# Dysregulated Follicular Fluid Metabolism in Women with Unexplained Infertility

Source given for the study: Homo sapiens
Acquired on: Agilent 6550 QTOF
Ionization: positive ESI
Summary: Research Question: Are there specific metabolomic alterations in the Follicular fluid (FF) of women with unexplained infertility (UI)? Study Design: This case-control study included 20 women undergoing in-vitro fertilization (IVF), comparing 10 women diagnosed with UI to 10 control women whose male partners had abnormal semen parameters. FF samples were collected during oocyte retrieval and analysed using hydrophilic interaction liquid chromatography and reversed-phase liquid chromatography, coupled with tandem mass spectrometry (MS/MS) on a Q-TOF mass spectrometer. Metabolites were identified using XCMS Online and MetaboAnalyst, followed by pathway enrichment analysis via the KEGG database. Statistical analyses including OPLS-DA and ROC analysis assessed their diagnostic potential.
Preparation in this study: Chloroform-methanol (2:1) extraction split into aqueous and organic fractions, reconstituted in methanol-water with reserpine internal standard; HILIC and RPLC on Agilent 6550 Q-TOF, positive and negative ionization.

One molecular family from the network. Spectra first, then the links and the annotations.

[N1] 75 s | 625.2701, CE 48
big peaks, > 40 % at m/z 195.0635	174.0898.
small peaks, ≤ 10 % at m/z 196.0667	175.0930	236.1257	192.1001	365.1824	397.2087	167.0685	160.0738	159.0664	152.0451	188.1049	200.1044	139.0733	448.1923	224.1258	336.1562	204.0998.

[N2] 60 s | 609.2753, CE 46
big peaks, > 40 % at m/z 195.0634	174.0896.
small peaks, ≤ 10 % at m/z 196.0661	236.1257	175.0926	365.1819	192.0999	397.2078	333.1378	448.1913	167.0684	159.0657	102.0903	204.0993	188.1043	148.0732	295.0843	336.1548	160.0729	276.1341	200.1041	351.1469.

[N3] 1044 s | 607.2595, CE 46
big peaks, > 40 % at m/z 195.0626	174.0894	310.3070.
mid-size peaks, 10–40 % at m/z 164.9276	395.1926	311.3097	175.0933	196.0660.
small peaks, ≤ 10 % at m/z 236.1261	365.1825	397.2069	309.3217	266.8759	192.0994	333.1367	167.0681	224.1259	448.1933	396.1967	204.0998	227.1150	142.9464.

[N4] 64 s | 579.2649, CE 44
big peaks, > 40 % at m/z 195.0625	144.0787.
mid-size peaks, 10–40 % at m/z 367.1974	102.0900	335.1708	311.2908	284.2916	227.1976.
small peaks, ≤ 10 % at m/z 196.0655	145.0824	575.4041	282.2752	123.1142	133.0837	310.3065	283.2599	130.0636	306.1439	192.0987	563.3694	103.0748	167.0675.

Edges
N1 vs N2: delta m/z 15.9948, +O
N2 vs N3: delta m/z 2.0158, +H2
N2 vs N4: delta m/z 30.0104, +CH2O

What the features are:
N2: [M+H]+ of Reserpine (C33H40N2O9); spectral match. COC(=O)C1C2CC3c4[nH]c5cc(OC)ccc5c4CCN3CC2CC(OC(=O)c2cc(OC)c(OC)c(OC)c2)C1OC
N1: Main product ions: 236.1257 C13H18NO3+, 195.0635 C10H11O4+, 192.1001 C11H14NO2+, 174.0898 C11H12NO+. C33H41N2O10+; most likely C33H40N2O10 as [M+H]+. No structure assigned.
N3: C33H39N2O9+; most likely C33H38N2O9 as [M+H]+. No structure assigned.
N4: Peaks explained: 367.1974 C22H27N2O3+, 195.0625 C10H11O4+, 144.0787 C10H10N+. [M+H]+ of C32H38N2O8. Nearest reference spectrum Deserpidine, COC(=O)C1C2CC3c4[nH]c5ccccc5c4CCN3CC2CC(OC(=O)c2cc(OC)c(OC)c(OC)c2)C1OC; the fit is partial, so an isomer is as likely.
